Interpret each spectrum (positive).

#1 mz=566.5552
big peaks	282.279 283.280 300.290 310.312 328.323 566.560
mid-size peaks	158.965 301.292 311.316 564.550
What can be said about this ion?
Likely formula C36H71NO3 ([M+H]+, ion C36H72NO3+). Likely class: Fatty Acyls. Observed at 14.0 min.
Candidates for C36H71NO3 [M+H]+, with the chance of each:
CCCCCCCCCCCCCCCCCC(=O)NCCOC(=O)CCCCCCCCCCCCCCC (in silico) 0.08
CCCCCCCCCCCCCCCCCC(=O)OCCNC(=O)CCCCCCCCCCCCCCC (in silico) 0.06
N-hexadecanoyl-N-(2-hydroxyethyl)octadecanamide, CCCCCCCCCCCCCCCCCC(=O)N(CCO)C(=O)CCCCCCCCCCCCCCC 0.05
other 0.81
Assigned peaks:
282.279 C18H36NO+
300.290 C18H38NO2+
310.312 C20H40NO+
328.323 C20H42NO2+

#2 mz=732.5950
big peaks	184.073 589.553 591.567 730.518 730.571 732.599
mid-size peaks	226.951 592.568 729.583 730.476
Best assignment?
Level 3: PC O-33:1 | C41H82NO7P | [M+H]+. Observed at 12.8 min.
Assigned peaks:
591.567 C39H75O3+
592.568 C38H74NO3+

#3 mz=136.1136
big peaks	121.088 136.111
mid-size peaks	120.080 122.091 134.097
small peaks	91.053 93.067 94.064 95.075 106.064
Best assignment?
Composition C9H14N+; not identified further. Likely class: Pyridines and derivatives. Observed at 12.9 min.
Assigned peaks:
91.053 C7H7+ loss of C2H7N
94.064 C6H8N+ loss of C3H6
106.064 C7H8N+ loss of C2H6
120.080 C8H10N+ loss of CH4
136.111 C9H14N+ precursor

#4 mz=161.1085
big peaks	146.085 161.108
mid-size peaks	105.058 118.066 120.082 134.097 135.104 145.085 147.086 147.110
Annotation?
Likely formula C10H12N2 ([M+H]+, ion C10H13N2+). Observed at 13.6 min.
Candidates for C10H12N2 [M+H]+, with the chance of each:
2,5,6-Trimethylbenzimidazole, Cc1nc2cc(C)c(C)cc2[nH]1 0.16
other 0.84
Assigned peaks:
118.066 C8H8N+ loss of C2H5N
120.082 C8H10N+ loss of C2H3N
134.097 C9H12N+ loss of HCN
161.108 C10H13N2+ precursor

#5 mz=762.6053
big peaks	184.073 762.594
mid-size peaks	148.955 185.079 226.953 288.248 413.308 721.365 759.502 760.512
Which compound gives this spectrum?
PC 34:0, C42H84NO8P, [M+H]+; phosphatidylcholine by its class-specific fragments. Only the total of carbons and double bonds is known. Observed at 12.4 min.
Assigned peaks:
184.073 C5H15NO4P+
762.594 C42H85NO8P+ precursor

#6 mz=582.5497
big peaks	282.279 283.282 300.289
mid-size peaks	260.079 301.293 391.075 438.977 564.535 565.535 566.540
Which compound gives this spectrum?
Composition C36H72NO4+; not identified further. Observed at 12.3 min.
Assigned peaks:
282.279 C18H36NO+
300.289 C18H38NO2+
564.535 C36H70NO3+ loss of H2O

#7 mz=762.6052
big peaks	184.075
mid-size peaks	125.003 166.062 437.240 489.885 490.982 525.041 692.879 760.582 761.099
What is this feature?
PC 34:0, C42H84NO8P, [M+H]+; phosphatidylcholine by its class-specific fragments. Sum composition; the individual chains are not resolved. Observed at 12.3 min.
Assigned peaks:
166.062 C5H13NO3P+

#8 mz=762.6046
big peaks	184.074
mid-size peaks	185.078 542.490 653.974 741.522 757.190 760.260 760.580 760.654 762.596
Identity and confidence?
[M+H]+ of PC 34:0, C42H84NO8P (rule-based lipid annotation). Observed at 12.8 min.

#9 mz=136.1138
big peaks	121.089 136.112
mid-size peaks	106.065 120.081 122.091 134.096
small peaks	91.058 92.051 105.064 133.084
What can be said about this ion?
Composition C9H14N+; not identified further. Likely class: Pyridines and derivatives. Observed at 13.9 min.
Assigned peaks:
92.051 C6H6N+ loss of C3H8
106.065 C7H8N+ loss of C2H6
120.081 C8H10N+ loss of CH4
136.112 C9H14N+ precursor

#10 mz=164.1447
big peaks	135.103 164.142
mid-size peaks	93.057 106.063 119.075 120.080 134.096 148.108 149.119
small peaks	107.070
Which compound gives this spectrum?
Likely formula C11H17N ([M+H]+, ion C11H18N+). Likely class: Pyridines and derivatives. Observed at 13.1 min.
Assigned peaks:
120.080 C8H10N+ loss of C3H8
134.096 C9H12N+ loss of C2H6
164.142 C11H18N+ precursor

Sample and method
Species: Lactobacillus fermentum
Instrument: maXis
Preparation in this study: Biofilm ethyl acetate extraction, then acetonitrile/methanol; UHPLC Kinetex C18 with maXis qTOF, positive ESI, m/z 100-2000, data-dependent MS/MS.
Material: biofilm extract
Project: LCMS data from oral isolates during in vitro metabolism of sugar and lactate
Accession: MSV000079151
